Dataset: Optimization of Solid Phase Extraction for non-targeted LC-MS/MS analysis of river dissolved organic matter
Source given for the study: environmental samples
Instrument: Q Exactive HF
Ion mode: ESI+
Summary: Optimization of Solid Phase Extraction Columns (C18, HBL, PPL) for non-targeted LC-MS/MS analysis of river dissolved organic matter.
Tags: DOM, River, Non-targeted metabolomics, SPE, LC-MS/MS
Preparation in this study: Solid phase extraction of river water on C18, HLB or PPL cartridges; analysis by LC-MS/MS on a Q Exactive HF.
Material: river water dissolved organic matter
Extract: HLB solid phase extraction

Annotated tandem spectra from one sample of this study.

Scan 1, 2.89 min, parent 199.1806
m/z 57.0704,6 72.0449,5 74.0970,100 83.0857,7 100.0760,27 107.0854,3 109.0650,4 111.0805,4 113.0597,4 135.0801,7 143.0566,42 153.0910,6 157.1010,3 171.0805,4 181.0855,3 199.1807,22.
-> Likely formula C11H22N2O ([M+H]+, ion C11H23N2O+). Likely class: Organic carbonic acids and derivatives.
Assigned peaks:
199.1807 = C11H23N2O+ (precursor)
109.0650 = C7H9O+ loss of C4H14N2
100.0760 = C5H10NO+ loss of C6H13N
83.0857 = C6H11+
74.0970 = C4H12N+
72.0449 = C3H6NO+
57.0704 = C4H9+
Ranked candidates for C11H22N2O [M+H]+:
3-cyclohexyl-1,1-diethylurea, CCN(CC)C(=O)NC1CCCCC1 20%
other 80%

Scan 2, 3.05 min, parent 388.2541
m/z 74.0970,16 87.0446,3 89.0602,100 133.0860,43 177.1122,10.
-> Octaethylene glycol, OCCOCCOCCOCCOCCOCCOCCOCCO; C16H34O9, [M+NH4]+. No standard was run. Likely class: Organooxygen compounds.
Assigned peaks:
177.1122 = C8H17O4+
133.0860 = C6H13O3+
89.0602 = C4H9O2+
Ranked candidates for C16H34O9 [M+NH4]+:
Octaethylene glycol, OCCOCCOCCOCCOCCOCCOCCOCCO 90%
other 10%

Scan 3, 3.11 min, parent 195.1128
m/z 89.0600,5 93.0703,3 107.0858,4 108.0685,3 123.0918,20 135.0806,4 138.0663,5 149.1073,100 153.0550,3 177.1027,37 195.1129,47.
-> Ion formula C10H15N2O2+; adduct and structure open.
Assigned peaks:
195.1129 = C10H15N2O2+ (precursor)
177.1027 = C10H13N2O+ loss of H2O
149.1073 = C9H13N2+ loss of CH2O2
123.0918 = C7H11N2+ loss of C3H4O2

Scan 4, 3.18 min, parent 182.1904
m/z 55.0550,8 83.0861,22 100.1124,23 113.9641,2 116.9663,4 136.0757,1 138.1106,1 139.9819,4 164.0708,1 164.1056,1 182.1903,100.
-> Ion formula C12H24N+; adduct and structure open.
Assigned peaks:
182.1903 = C12H24N+ (precursor)
100.1124 = C6H14N+ loss of C6H10
83.0861 = C6H11+ loss of C6H13N
55.0550 = C4H7+

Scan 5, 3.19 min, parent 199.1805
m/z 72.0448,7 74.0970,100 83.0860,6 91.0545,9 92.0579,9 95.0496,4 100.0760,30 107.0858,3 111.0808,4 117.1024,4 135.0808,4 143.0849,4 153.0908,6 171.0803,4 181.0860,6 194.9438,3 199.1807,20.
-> Likely formula C11H22N2O ([M+H]+, ion C11H23N2O+). Likely class: Organic carbonic acids and derivatives.
Assigned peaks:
199.1807 = C11H23N2O+ (precursor)
100.0760 = C5H10NO+ loss of C6H13N
95.0496 = C6H7O+
91.0545 = C7H7+
83.0860 = C6H11+
74.0970 = C4H12N+
72.0448 = C3H6NO+
Ranked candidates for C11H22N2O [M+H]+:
3-cyclohexyl-1,1-diethylurea, CCN(CC)C(=O)NC1CCCCC1 32%
3-(cyclopentylmethyl)-1,1-diethylurea, CCN(CC)C(=O)NCC1CCCC1 6%
other 62%

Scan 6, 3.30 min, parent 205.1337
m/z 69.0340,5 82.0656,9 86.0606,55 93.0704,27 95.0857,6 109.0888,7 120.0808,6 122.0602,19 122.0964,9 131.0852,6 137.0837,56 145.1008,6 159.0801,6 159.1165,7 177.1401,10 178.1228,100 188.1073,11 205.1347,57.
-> Ion formula C12H17N2O+; adduct and structure open.
Assigned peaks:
205.1347 = C12H17N2O+ (precursor)
188.1073 = C12H14NO+ loss of NH3
178.1228 = C11H16NO+ loss of HCN
159.0801 = C11H11O+ loss of CH6N2
145.1008 = C11H13+ loss of CH4N2O
137.0837 = C8H11NO+•
131.0852 = C10H11+ loss of C2H6N2O
122.0964 = C8H12N+ loss of C4H5NO
122.0602 = C7H8NO+ loss of C5H9N
120.0808 = C8H10N+ loss of C4H7NO
95.0857 = C7H11+
93.0704 = C7H9+
86.0606 = C4H8NO+
82.0656 = C5H8N+
69.0340 = C4H5O+

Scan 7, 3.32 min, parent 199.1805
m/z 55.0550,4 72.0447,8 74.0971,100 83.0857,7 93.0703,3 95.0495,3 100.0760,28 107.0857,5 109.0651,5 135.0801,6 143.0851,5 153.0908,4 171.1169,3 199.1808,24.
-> Likely formula C11H22N2O ([M+H]+, ion C11H23N2O+). Likely class: Organic carbonic acids and derivatives.
Assigned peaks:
199.1808 = C11H23N2O+ (precursor)
109.0651 = C7H9O+ loss of C4H14N2
107.0857 = C8H11+ loss of C3H12N2O
100.0760 = C5H10NO+ loss of C6H13N
83.0857 = C6H11+
74.0971 = C4H12N+
72.0447 = C3H6NO+
Ranked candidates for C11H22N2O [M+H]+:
3-cyclohexyl-1,1-diethylurea, CCN(CC)C(=O)NC1CCCCC1 20%
other 80%

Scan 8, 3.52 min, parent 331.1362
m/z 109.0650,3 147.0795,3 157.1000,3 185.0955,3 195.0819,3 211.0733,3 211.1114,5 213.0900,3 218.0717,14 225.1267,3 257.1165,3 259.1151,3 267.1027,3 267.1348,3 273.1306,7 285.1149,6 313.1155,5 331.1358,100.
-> Unknown.

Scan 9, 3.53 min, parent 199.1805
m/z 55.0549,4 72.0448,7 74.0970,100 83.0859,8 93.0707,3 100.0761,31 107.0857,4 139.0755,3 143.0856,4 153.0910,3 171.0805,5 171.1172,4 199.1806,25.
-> Likely formula C11H22N2O ([M+H]+, ion C11H23N2O+). Likely class: Organic carbonic acids and derivatives.
Assigned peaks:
199.1806 = C11H23N2O+ (precursor)
107.0857 = C8H11+ loss of C3H12N2O
100.0761 = C5H10NO+ loss of C6H13N
83.0859 = C6H11+
74.0970 = C4H12N+
72.0448 = C3H6NO+
Ranked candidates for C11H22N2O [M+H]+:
3-cyclohexyl-1,1-diethylurea, CCN(CC)C(=O)NC1CCCCC1 20%
other 80%

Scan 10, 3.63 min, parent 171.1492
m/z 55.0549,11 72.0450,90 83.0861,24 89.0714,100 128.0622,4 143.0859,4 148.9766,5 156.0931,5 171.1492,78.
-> Likely formula C9H18N2O ([M+H]+, ion C9H19N2O+).
Assigned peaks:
171.1492 = C9H19N2O+ (precursor)
89.0714 = C3H9N2O+ loss of C6H10
83.0861 = C6H11+ loss of C3H8N2O
72.0450 = C3H6NO+ loss of C6H13N
55.0549 = C4H7+
Ranked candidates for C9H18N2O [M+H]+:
3-Cyclohexyl-1,1-dimethylurea, CN(C)C(=O)NC1CCCCC1 24%
other 76%

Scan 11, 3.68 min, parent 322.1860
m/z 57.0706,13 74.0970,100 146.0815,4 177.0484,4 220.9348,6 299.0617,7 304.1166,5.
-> No confident match or formula.

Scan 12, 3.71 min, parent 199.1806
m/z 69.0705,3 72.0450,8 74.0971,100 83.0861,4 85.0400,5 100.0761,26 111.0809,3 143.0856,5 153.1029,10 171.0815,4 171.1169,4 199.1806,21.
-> Likely formula C11H22N2O ([M+H]+, ion C11H23N2O+). Likely class: Organic carbonic acids and derivatives.
Assigned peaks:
199.1806 = C11H23N2O+ (precursor)
100.0761 = C5H10NO+ loss of C6H13N
85.0400 = C3H5N2O+
83.0861 = C6H11+
74.0971 = C4H12N+
72.0450 = C3H6NO+
Ranked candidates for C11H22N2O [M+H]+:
3-cyclohexyl-1,1-diethylurea, CCN(CC)C(=O)NC1CCCCC1 20%
other 80%

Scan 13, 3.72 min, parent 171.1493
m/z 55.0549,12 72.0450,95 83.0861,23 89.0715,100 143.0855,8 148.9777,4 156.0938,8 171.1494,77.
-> Likely formula C9H18N2O ([M+H]+, ion C9H19N2O+).
Assigned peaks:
171.1494 = C9H19N2O+ (precursor)
89.0715 = C3H9N2O+ loss of C6H10
83.0861 = C6H11+ loss of C3H8N2O
72.0450 = C3H6NO+ loss of C6H13N
55.0549 = C4H7+
Ranked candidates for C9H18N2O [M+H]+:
3-Cyclohexyl-1,1-dimethylurea, CN(C)C(=O)NC1CCCCC1 24%
other 76%

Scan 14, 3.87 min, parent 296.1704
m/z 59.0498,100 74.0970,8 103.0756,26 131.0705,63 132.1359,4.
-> Likely formula C12H22O7 ([M+NH4]+, ion C12H26NO7+). Likely class: Carboxylic acids and derivatives.
Assigned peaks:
131.0705 = C6H11O3+
103.0756 = C5H11O2+
59.0498 = C3H7O+

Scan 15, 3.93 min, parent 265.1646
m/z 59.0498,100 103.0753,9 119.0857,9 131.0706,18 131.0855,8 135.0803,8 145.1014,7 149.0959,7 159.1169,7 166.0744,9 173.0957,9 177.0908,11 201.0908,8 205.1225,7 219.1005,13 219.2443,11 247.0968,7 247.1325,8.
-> Likely formula C12H24O6 ([M+H]+, ion C12H25O6+).
Assigned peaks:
177.0908 = C11H13O2+ loss of CH12O4
149.0959 = C10H13O+
145.1014 = C11H13+
135.0803 = C9H11O+
131.0855 = C10H11+
131.0706 = C6H11O3+
119.0857 = C9H11+
103.0753 = C5H11O2+
59.0498 = C3H7O+

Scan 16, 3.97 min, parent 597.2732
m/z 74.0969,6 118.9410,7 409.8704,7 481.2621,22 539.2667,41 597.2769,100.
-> Unknown.

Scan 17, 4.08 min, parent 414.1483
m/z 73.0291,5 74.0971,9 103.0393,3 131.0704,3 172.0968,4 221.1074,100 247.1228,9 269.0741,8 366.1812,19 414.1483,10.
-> Likely formula C21H23N3O4S ([M+H]+, ion C21H24N3O4S+). Likely class: Benzothiazepines.
Assigned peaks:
414.1483 = C21H24N3O4S+ (precursor)
366.1812 = C21H24N3O3+ loss of OS
269.0741 = C15H13N2OS+
247.1228 = C17H15N2+
221.1074 = C15H13N2+
172.0968 = C8H14NO3+
74.0971 = C4H12N+
73.0291 = C3H5O2+
Ranked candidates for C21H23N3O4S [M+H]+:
O=C(O)COCCN1CCN(C2=Nc3ccccc3S(=O)c3ccccc32)CC1 (in silico) 20%
other 80%

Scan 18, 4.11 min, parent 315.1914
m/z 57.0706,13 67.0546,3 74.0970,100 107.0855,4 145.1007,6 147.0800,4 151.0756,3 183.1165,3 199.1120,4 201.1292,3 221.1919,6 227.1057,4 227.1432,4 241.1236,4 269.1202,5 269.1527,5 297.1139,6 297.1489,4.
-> No annotation.

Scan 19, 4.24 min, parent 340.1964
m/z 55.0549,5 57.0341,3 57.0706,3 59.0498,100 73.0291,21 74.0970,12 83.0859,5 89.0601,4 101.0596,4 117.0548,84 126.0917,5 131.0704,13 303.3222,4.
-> Likely formula C14H26O8 ([M+NH4]+, ion C14H30NO8+).
Assigned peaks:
131.0704 = C6H11O3+
117.0548 = C5H9O3+
83.0859 = C6H11+
73.0291 = C3H5O2+
59.0498 = C3H7O+
55.0549 = C4H7+

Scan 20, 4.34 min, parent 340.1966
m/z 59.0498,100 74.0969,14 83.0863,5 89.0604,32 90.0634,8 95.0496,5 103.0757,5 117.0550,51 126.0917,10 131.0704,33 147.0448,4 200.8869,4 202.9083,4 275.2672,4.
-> Likely formula C14H26O8 ([M+NH4]+, ion C14H30NO8+).
Assigned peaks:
131.0704 = C6H11O3+
117.0550 = C5H9O3+
103.0757 = C5H11O2+
95.0496 = C6H7O+
89.0604 = C4H9O2+
83.0863 = C6H11+
59.0498 = C3H7O+

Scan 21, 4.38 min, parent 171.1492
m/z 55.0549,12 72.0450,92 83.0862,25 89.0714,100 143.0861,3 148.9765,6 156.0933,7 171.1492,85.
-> Likely formula C9H18N2O ([M+H]+, ion C9H19N2O+).
Assigned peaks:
171.1492 = C9H19N2O+ (precursor)
89.0714 = C3H9N2O+ loss of C6H10
83.0862 = C6H11+ loss of C3H8N2O
72.0450 = C3H6NO+ loss of C6H13N
55.0549 = C4H7+
Ranked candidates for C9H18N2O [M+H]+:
3-Cyclohexyl-1,1-dimethylurea, CN(C)C(=O)NC1CCCCC1 24%
other 76%

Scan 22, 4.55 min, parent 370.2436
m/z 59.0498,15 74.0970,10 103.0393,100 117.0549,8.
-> Likely formula C16H32O8 ([M+NH4]+, ion C16H36NO8+). Likely class: Carboxylic acids and derivatives.
Assigned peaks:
117.0549 = C5H9O3+
103.0393 = C4H7O3+
59.0498 = C3H7O+
Ranked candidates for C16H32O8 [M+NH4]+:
CC(C)(C)OC(=O)COCCOCCOCCOCCOCCO 19%
other 81%

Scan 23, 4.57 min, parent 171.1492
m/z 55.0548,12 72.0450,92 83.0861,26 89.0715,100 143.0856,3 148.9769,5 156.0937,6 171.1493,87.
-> Likely formula C9H18N2O ([M+H]+, ion C9H19N2O+).
Assigned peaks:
171.1493 = C9H19N2O+ (precursor)
89.0715 = C3H9N2O+ loss of C6H10
83.0861 = C6H11+ loss of C3H8N2O
72.0450 = C3H6NO+ loss of C6H13N
55.0548 = C4H7+
Ranked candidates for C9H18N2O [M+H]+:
3-Cyclohexyl-1,1-dimethylurea, CN(C)C(=O)NC1CCCCC1 24%
other 76%

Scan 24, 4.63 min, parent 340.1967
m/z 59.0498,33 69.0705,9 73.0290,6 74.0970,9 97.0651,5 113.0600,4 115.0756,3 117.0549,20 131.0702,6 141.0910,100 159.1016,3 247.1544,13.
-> Likely formula C14H26O8 ([M+NH4]+, ion C14H30NO8+).
Assigned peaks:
247.1544 = C12H23O5+ loss of C2H7NO3
141.0910 = C8H13O2+
131.0702 = C6H11O3+
117.0549 = C5H9O3+
97.0651 = C6H9O+
73.0290 = C3H5O2+
69.0705 = C5H9+
59.0498 = C3H7O+

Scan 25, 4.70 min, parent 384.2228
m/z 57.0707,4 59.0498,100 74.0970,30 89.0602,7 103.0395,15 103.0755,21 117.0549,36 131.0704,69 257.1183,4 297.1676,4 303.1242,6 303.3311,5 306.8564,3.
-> Ion formula C16H34NO9+; adduct and structure open. Likely class: Carboxylic acids and derivatives.
Assigned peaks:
131.0704 = C6H11O3+
117.0549 = C5H9O3+
103.0755 = C5H11O2+
103.0395 = C4H7O3+
89.0602 = C4H9O2+
59.0498 = C3H7O+

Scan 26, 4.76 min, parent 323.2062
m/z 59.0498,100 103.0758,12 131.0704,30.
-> Likely formula C15H30O7 ([M+H]+, ion C15H31O7+).
Assigned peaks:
131.0704 = C6H11O3+
103.0758 = C5H11O2+
59.0498 = C3H7O+

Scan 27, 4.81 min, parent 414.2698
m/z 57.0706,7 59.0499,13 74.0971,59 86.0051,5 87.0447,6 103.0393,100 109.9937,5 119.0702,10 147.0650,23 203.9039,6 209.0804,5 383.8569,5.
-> Ion formula C18H40NO9+; adduct and structure open.
Assigned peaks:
209.0804 = C11H13O4+
147.0650 = C6H11O4+
119.0702 = C5H11O3+
103.0393 = C4H7O3+
87.0447 = C4H7O2+
59.0499 = C3H7O+
57.0706 = C4H9+

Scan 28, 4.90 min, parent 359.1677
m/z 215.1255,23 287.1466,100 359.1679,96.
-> Likely formula C15H28O8 ([M+Na]+, ion C15H28NaO8+). Likely class: Carboxylic acids and derivatives.
Assigned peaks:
359.1679 = C15H28NaO8+ (precursor)
287.1466 = C12H24NaO6+ loss of C3H4O2
215.1255 = C9H20NaO4+
Ranked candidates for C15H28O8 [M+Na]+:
C=COCCOCCOCCOCCOCCOCCC(=O)O 12%
other 88%

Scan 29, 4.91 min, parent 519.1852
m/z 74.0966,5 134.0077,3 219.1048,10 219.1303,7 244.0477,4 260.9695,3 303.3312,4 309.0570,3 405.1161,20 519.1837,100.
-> No annotation.
